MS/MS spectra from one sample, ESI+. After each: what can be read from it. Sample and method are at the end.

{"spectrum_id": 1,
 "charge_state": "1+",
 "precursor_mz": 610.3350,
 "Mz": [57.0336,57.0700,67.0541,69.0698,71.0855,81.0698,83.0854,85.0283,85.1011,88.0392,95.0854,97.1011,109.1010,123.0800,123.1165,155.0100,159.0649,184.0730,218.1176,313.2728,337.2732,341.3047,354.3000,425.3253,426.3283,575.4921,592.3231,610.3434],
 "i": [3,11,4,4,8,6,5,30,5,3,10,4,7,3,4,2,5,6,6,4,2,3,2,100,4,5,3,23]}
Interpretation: Composition C28H53NO11P+; not identified further. Retention 5.9 min. CE 32.
Annotated peaks: 425.3253: C25H45O5+; 313.2728: C19H37O3+; 218.1176: C13H16NO2+; 184.0730: C5H15NO4P+; 159.0649: C7H11O4+; 109.1010: C8H13+; 95.0854: C7H11+; 85.1011: C6H13+; 85.0283: C4H5O2+; 83.0854: C6H11+; 81.0698: C6H9+; 71.0855: C5H11+; 69.0698: C5H9+; 57.0700: C4H9+

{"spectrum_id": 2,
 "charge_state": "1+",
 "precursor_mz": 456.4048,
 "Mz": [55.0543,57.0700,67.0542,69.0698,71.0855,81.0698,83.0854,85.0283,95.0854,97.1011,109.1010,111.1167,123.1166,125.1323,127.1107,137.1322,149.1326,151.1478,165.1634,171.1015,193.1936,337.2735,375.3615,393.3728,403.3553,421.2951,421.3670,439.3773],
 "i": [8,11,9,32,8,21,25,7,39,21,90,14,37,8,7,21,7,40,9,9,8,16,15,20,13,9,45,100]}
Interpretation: Composition C27H54NO4+; not identified further. Retention 5.9 min. CE 32.
Annotated peaks: 439.3773: C27H51O4+ (NH3 lost); 421.3670: C27H49O3+ (H2O + NH3 lost); 403.3553: C27H47O2+ (2 H2O + NH3 lost); 393.3728: C26H49O2+ (CH5NO2 lost); 375.3615: C26H47O+ (CH7NO3 lost); 193.1936: C14H25+; 171.1015: C9H15O3+; 165.1634: C12H21+; 151.1478: C11H19+; 149.1326: C11H17+; 137.1322: C10H17+; 127.1107: C8H15O+; 125.1323: C9H17+; 111.1167: C8H15+; 109.1010: C8H13+; 97.1011: C7H13+; 95.0854: C7H11+; 85.0283: C4H5O2+; 83.0854: C6H11+; 81.0698: C6H9+; 71.0855: C5H11+; 69.0698: C5H9+; 67.0542: C5H7+; 57.0700: C4H9+; 55.0543: C4H7+

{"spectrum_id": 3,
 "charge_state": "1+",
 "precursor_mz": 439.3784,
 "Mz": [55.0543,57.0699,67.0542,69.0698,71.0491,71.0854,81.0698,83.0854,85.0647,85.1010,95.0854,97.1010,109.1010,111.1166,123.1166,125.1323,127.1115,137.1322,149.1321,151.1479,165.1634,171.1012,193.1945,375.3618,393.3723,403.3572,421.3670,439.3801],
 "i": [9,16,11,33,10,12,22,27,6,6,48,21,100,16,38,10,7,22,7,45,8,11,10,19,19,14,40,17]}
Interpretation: Composition C27H51O4+; not identified further. Retention 5.9 min. CE 32.
Annotated peaks: 439.3801: C27H51O4+ precursor; 421.3670: C27H49O3+ (H2O lost); 403.3572: C27H47O2+ (2 H2O lost); 393.3723: C26H49O2+ (CH2O2 lost); 375.3618: C26H47O+ (CH2O2 + H2O lost); 193.1945: C14H25+; 171.1012: C9H15O3+; 165.1634: C12H21+; 151.1479: C11H19+; 149.1321: C11H17+; 137.1322: C10H17+; 127.1115: C8H15O+; 125.1323: C9H17+; 111.1166: C8H15+; 109.1010: C8H13+; 97.1010: C7H13+; 95.0854: C7H11+; 85.1010: C6H13+; 85.0647: C5H9O+; 83.0854: C6H11+; 81.0698: C6H9+; 71.0854: C5H11+; 71.0491: C4H7O+; 69.0698: C5H9+; 67.0542: C5H7+; 57.0699: C4H9+; 55.0543: C4H7+

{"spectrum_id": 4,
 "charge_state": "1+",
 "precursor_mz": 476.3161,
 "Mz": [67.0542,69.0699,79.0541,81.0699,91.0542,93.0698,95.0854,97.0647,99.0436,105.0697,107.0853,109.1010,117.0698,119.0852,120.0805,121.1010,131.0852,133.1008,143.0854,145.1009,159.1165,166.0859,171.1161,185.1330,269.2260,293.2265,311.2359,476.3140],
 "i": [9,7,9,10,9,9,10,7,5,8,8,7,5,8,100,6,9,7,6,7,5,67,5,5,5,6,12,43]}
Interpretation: Likely formula C31H41NO3 ([M+H]+, ion C31H42NO3+). Retention 5.9 min. CE 32.
Annotated peaks: 476.3140: C31H42NO3+ precursor; 311.2359: C22H31O+; 293.2265: C22H29+; 269.2260: C20H29+; 185.1330: C14H17+; 171.1161: C13H15+; 166.0859: C9H12NO2+; 159.1165: C12H15+; 145.1009: C11H13+; 143.0854: C11H11+; 133.1008: C10H13+; 131.0852: C10H11+; 120.0805: C8H10N+; 119.0852: C9H11+; 117.0698: C9H9+; 109.1010: C8H13+; 107.0853: C8H11+; 105.0697: C8H9+; 99.0436: C5H7O2+; 97.0647: C6H9O+; 95.0854: C7H11+; 93.0698: C7H9+; 91.0542: C7H7+; 81.0699: C6H9+; 79.0541: C6H7+; 69.0699: C5H9+; 67.0542: C5H7+

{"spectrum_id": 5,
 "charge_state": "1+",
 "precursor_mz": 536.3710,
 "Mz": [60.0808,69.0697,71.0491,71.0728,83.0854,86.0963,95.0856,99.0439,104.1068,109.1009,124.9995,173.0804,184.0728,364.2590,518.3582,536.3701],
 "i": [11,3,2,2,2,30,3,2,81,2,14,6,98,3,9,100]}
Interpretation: Level 3: LPC 19:1 | C27H54NO7P | [M+H]+. Retention 5.9 min. CE 32.
Annotated peaks: 536.3701: C27H55NO7P+ precursor; 518.3582: C27H53NO6P+ (H2O lost); 184.0728: C5H15NO4P+; 173.0804: C8H13O4+; 124.9995: C2H6O4P+; 104.1068: C5H14NO+; 86.0963: C5H12N+; 60.0808: C3H10N+

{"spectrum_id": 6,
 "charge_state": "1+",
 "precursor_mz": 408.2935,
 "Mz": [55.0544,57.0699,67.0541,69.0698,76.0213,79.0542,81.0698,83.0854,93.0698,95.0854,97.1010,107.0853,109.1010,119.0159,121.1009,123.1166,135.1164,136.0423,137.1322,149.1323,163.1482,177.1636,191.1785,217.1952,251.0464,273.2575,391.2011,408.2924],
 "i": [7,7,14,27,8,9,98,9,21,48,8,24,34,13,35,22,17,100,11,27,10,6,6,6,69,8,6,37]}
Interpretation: Likely formula C24H41NO2S ([M+H]+, ion C24H42NO2S+). Class: Prenol lipids. Retention 5.9 min. CE 32.
Annotated peaks: 408.2924: C24H42NO2S+ precursor; 273.2575: C20H33+; 217.1952: C16H25+; 191.1785: C14H23+; 177.1636: C13H21+; 163.1482: C12H19+; 149.1323: C11H17+; 137.1322: C10H17+; 136.0423: C4H10NO2S+; 135.1164: C10H15+; 119.0159: C4H7O2S+; 109.1010: C8H13+; 107.0853: C8H11+; 97.1010: C7H13+; 95.0854: C7H11+; 93.0698: C7H9+; 83.0854: C6H11+; 81.0698: C6H9+; 79.0542: C6H7+; 76.0213: C2H6NS+; 69.0698: C5H9+; 67.0541: C5H7+; 57.0699: C4H9+; 55.0544: C4H7+
Chance of each structure for C24H41NO2S [M+H]+: COC(=O)C(N)CSCC=C(C)CCC=C(C)CCC=C(C)CCC=C(C)C 0.37; COC(=O)C(CS)NCC=C(C)CCC=C(C)CCC=C(C)CCC=C(C)C 0.04; COC(=O)C(N)CSC(C=C(C)CCC=C(C)C)CC=C(C)CCC=C(C)C 0.03; other 0.56

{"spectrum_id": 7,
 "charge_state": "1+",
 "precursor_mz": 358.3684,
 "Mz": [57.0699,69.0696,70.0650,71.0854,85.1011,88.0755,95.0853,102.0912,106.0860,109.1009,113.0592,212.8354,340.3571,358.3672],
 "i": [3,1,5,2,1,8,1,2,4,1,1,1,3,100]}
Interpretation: Composition C22H48NO2+; not identified further. Retention 5.9 min. CE 32.
Annotated peaks: 358.3672: C22H48NO2+ precursor; 340.3571: C22H46NO+ (H2O lost); 109.1009: C8H13+; 95.0853: C7H11+; 85.1011: C6H13+; 71.0854: C5H11+; 69.0696: C5H9+; 57.0699: C4H9+

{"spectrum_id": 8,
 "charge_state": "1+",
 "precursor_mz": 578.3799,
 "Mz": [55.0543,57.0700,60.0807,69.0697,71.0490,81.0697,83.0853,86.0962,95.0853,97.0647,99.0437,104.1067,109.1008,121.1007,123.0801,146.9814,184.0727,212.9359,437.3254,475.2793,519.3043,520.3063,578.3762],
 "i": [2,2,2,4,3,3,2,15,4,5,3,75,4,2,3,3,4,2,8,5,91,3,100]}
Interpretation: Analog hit: LPC O-18:0 | [M+Na]+ | delta +46.0055 | +CH2O2. (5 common, 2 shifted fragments) So [M+Na]+ of C27H58NO8P. The scaffold is a hypothesis. Retention 5.9 min. CE 32.
Annotated peaks: 578.3762: C27H58NNaO8P+ precursor; 519.3043: C24H49NaO8P+ (C3H9N lost); 146.9814: C2H5NaO4P+; 104.1067: C5H14NO+; 86.0962: C5H12N+; 60.0807: C3H10N+

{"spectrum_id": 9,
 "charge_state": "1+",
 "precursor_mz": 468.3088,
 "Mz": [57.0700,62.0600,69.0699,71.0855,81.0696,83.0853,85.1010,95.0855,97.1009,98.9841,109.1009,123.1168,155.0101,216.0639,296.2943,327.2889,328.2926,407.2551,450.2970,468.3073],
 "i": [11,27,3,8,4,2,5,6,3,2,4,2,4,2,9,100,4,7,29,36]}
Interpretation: Level 3: LPE 17:0 | C22H46NO7P | [M+H]+. Retention 5.9 min. CE 32.
Annotated peaks: 468.3073: C22H47NO7P+ precursor; 450.2970: C22H45NO6P+ (H2O lost); 407.2551: C20H40O6P+ (C2H7NO lost); 327.2889: C20H39O3+; 296.2943: C19H38NO+; 95.0855: C7H11+; 85.1010: C6H13+; 71.0855: C5H11+; 62.0600: C2H8NO+; 57.0700: C4H9+

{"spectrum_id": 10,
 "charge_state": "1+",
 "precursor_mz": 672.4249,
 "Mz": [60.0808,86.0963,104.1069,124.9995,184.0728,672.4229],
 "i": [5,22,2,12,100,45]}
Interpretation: Composition C35H63NO9P+; not identified further. Retention 5.9 min. CE 32.
Annotated peaks: 672.4229: C35H63NO9P+ precursor; 184.0728: C5H15NO4P+; 124.9995: C2H6O4P+; 86.0963: C5H12N+; 60.0808: C3H10N+

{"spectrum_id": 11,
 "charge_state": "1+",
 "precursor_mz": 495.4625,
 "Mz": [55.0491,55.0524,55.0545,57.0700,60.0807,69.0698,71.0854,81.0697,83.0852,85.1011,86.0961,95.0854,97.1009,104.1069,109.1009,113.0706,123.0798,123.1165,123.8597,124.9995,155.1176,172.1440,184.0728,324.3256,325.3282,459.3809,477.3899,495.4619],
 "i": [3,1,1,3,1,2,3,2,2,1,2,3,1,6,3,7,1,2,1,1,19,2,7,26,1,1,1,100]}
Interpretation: Best formula C29H58N4O2 as [M+H]+; not identified further. Retention 6.0 min. CE 32.
Annotated peaks: 495.4619: C29H59N4O2+ precursor; 324.3256: C21H42NO+; 172.1440: C8H18N3O+; 155.1176: C8H15N2O+; 113.0706: C5H9N2O+; 109.1009: C8H13+; 104.1069: C5H14NO+; 95.0854: C7H11+; 86.0961: C5H12N+; 85.1011: C6H13+; 83.0852: C6H11+; 81.0697: C6H9+; 71.0854: C5H11+; 69.0698: C5H9+; 57.0700: C4H9+

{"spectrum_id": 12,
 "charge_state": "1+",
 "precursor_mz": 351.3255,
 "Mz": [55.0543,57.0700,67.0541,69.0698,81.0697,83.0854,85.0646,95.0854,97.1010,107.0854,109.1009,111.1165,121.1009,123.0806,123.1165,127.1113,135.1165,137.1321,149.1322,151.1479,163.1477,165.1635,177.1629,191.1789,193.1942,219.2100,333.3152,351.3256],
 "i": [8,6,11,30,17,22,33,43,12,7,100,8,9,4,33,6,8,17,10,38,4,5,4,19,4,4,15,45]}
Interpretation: Tentative composition C23H43O2+. Retention 6.0 min. CE 32.
Annotated peaks: 351.3256: C23H43O2+ precursor; 333.3152: C23H41O+ (H2O lost); 193.1942: C14H25+; 191.1789: C14H23+; 165.1635: C12H21+; 151.1479: C11H19+; 149.1322: C11H17+; 137.1321: C10H17+; 135.1165: C10H15+; 127.1113: C8H15O+; 111.1165: C8H15+; 109.1009: C8H13+; 107.0854: C8H11+; 97.1010: C7H13+; 95.0854: C7H11+; 85.0646: C5H9O+; 83.0854: C6H11+; 81.0697: C6H9+; 69.0698: C5H9+; 67.0541: C5H7+; 57.0700: C4H9+; 55.0543: C4H7+

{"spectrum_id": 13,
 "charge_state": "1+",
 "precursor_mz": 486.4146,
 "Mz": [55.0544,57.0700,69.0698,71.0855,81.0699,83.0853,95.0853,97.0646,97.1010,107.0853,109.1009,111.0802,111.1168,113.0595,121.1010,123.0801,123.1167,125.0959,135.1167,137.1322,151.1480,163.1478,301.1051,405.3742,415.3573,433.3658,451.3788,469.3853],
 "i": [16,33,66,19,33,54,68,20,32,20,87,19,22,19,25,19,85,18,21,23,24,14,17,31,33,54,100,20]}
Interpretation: Likely formula C28H52O5 ([M+NH4]+, ion C28H56NO5+). Retention 6.0 min. CE 32.
Annotated peaks: 469.3853: C28H53O5+ (NH3 lost); 451.3788: C28H51O4+ (H2O + NH3 lost); 433.3658: C28H49O3+ (2 H2O + NH3 lost); 415.3573: C28H47O2+ (H9NO3 lost); 405.3742: C27H49O2+ (CH7NO3 lost); 163.1478: C12H19+; 151.1480: C11H19+; 137.1322: C10H17+; 135.1167: C10H15+; 125.0959: C8H13O+; 113.0595: C6H9O2+; 111.1168: C8H15+; 111.0802: C7H11O+; 109.1009: C8H13+; 107.0853: C8H11+; 97.1010: C7H13+; 97.0646: C6H9O+; 95.0853: C7H11+; 83.0853: C6H11+; 81.0699: C6H9+; 71.0855: C5H11+; 69.0698: C5H9+; 57.0700: C4H9+; 55.0544: C4H7+

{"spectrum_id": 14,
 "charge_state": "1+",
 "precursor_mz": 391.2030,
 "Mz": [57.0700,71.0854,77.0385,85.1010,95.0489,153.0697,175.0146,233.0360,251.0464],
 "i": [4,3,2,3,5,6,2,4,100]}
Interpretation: [M+H]+ of Isodecyl diphenyl phosphate (C22H31O4P); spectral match. CC(C)CCCCCCCOP(=O)(Oc1ccccc1)Oc1ccccc1. Retention 6.0 min. CE 32.
Annotated peaks: 251.0464: C12H12O4P+ (*OP(=O)(Oc1ccccc1)Oc1ccccc1); 233.0360: C12H10O3P+ (*P(=O)(Oc1ccccc1)Oc1ccccc1); 175.0146: C6H8O4P+; 153.0697: C12H9+; 95.0489: C6H7O+ (*Oc1ccccc1); 85.1010: C6H13+; 77.0385: C6H5+ phenyl; 71.0854: C5H11+ (*CCC(C)C); 57.0700: C4H9+ (*CC(C)C)

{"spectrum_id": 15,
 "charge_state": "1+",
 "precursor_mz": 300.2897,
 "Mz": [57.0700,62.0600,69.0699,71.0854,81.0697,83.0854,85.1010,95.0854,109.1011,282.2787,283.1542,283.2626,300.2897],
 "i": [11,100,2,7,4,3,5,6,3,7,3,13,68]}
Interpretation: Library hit: Palmitoylethanolamide; C18H37NO2; [M+H]+; C(CCCCCCCCC)CCCCCC(=O)NCCO. Chain, branch and double-bond positions are not determined. Retention 6.1 min. CE 32.
Annotated peaks: 300.2897: C18H38NO2+ precursor; 283.2626: C18H35O2+ (NH3 lost); 282.2787: C18H36NO+ (H2O lost); 109.1011: C8H13+; 95.0854: C7H11+; 85.1010: C6H13+; 83.0854: C6H11+; 81.0697: C6H9+; 71.0854: C5H11+; 69.0699: C5H9+; 62.0600: C2H8NO+; 57.0700: C4H9+

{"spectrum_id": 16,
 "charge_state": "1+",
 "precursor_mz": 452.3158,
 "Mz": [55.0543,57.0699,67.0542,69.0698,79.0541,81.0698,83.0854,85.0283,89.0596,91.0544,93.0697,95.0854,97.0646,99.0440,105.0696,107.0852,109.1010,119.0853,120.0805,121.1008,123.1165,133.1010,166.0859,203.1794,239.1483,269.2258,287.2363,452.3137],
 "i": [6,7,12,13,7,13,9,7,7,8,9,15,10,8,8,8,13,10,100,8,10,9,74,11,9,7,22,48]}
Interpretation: Likely formula C29H41NO3 ([M+H]+, ion C29H42NO3+). Retention 6.1 min. CE 32.
Annotated peaks: 452.3137: C29H42NO3+ precursor; 287.2363: C20H31O+; 269.2258: C20H29+; 203.1794: C15H23+; 166.0859: C9H12NO2+; 133.1010: C10H13+; 120.0805: C8H10N+; 119.0853: C9H11+; 109.1010: C8H13+; 107.0852: C8H11+; 105.0696: C8H9+; 99.0440: C5H7O2+; 97.0646: C6H9O+; 95.0854: C7H11+; 93.0697: C7H9+; 91.0544: C7H7+; 85.0283: C4H5O2+; 83.0854: C6H11+; 81.0698: C6H9+; 79.0541: C6H7+; 69.0698: C5H9+; 67.0542: C5H7+; 57.0699: C4H9+; 55.0543: C4H7+

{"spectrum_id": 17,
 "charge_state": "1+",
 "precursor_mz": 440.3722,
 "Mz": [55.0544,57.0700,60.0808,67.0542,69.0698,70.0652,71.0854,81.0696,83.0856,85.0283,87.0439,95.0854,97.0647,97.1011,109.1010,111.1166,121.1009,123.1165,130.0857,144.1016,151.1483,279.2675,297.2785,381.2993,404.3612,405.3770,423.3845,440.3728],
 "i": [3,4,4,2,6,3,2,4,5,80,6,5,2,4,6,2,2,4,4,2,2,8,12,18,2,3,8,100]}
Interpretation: Fragments are those of a acylcarnitine. Mass fits CAR 19:1, C26H49NO4, as [M+H]+. Retention 6.1 min. CE 32.
Annotated peaks: 440.3728: C26H50NO4+ precursor; 381.2993: C23H41O4+ (C3H9N lost); 297.2785: C19H37O2+; 279.2675: C19H35O+; 130.0857: C6H12NO2+; 109.1010: C8H13+; 97.1011: C7H13+; 95.0854: C7H11+; 87.0439: C4H7O2+; 85.0283: C4H5O2+; 83.0856: C6H11+; 81.0696: C6H9+; 69.0698: C5H9+; 60.0808: C3H10N+; 57.0700: C4H9+

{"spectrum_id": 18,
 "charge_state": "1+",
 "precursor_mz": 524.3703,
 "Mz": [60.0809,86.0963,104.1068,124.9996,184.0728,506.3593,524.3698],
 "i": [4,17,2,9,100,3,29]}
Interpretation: Fragments are those of a lysophosphatidylcholine. Mass fits LPC 18:0, C26H54NO7P, as [M+H]+. Retention 6.1 min. CE 32.
Annotated peaks: 524.3698: C26H55NO7P+ precursor; 184.0728: C5H15NO4P+; 124.9996: C2H6O4P+; 86.0963: C5H12N+

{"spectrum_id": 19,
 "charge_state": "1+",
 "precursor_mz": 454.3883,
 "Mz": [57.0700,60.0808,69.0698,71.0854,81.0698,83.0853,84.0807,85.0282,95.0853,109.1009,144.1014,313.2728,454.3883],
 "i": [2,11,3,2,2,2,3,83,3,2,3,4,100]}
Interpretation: Lipid: CAR 20:1 (C27H51NO4, [M+H]+). Retention 6.1 min. CE 32.
Annotated peaks: 454.3883: C27H52NO4+ precursor; 313.2728: C19H37O3+; 85.0282: C4H5O2+; 60.0808: C3H10N+

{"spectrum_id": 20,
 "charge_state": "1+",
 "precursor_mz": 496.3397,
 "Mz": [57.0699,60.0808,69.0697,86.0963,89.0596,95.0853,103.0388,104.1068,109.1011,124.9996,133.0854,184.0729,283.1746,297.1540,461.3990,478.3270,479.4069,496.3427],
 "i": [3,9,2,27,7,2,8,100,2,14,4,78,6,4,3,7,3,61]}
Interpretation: Fragments are those of a lysophosphatidylcholine. Mass fits LPC 16:0, C24H50NO7P, as [M+H]+. Retention 6.1 min. CE 32.
Annotated peaks: 496.3427: C24H51NO7P+ precursor; 478.3270: C24H49NO6P+ (H2O lost); 184.0729: C5H15NO4P+; 124.9996: C2H6O4P+; 104.1068: C5H14NO+; 103.0388: C4H7O3+; 86.0963: C5H12N+; 60.0808: C3H10N+

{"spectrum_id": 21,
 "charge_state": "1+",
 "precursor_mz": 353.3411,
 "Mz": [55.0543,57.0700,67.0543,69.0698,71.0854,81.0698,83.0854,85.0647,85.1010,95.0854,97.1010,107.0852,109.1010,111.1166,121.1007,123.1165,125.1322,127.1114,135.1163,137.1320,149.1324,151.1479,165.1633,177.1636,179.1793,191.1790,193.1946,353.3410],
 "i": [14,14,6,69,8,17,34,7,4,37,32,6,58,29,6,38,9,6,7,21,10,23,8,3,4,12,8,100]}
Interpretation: Level 3: related to FA 22:1, with +CH2 (+14.0157 Da). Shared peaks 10, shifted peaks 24. Ion C23H45O2+, neutral C23H44O2. Likely change: one more CH2 (methylated form or homolog). Retention 6.1 min. CE 32.
Annotated peaks: 353.3410: C23H45O2+ precursor; 191.1790: C14H23+; 179.1793: C13H23+; 177.1636: C13H21+; 165.1633: C12H21+; 151.1479: C11H19+; 149.1324: C11H17+; 137.1320: C10H17+; 135.1163: C10H15+; 127.1114: C8H15O+; 125.1322: C9H17+; 111.1166: C8H15+; 109.1010: C8H13+; 107.0852: C8H11+; 97.1010: C7H13+; 95.0854: C7H11+; 85.1010: C6H13+; 85.0647: C5H9O+; 83.0854: C6H11+; 81.0698: C6H9+; 71.0854: C5H11+; 69.0698: C5H9+; 67.0543: C5H7+; 57.0700: C4H9+; 55.0543: C4H7+

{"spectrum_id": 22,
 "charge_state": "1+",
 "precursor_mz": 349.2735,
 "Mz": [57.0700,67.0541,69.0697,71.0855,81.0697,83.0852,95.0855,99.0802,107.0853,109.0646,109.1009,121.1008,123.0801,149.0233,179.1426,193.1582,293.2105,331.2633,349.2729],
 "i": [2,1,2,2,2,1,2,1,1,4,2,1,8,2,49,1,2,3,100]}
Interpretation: Composition C22H37O3+; not identified further. Retention 6.1 min. CE 32.
Annotated peaks: 349.2729: C22H37O3+ precursor; 331.2633: C22H35O2+ (H2O lost); 293.2105: C18H29O3+ (C4H8 lost); 179.1426: C12H19O+; 109.0646: C7H9O+; 95.0855: C7H11+; 81.0697: C6H9+; 71.0855: C5H11+; 69.0697: C5H9+

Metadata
Source: Mus musculus
Acquired on: Thermo Q Exactive HF hybrid Orbitrap
Medium: standard chow diet
Material: liver
Project: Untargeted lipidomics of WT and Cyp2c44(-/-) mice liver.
